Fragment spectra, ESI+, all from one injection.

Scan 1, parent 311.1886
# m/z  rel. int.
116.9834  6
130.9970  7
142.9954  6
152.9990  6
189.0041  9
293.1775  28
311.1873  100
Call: No confident match or formula. RT 7.9 min.

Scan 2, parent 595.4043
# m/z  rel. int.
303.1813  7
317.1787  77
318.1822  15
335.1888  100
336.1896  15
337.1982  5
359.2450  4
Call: Unassigned. RT 7.7 min.

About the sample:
Organism or sample type: Mus musculus
Instrument: impact
This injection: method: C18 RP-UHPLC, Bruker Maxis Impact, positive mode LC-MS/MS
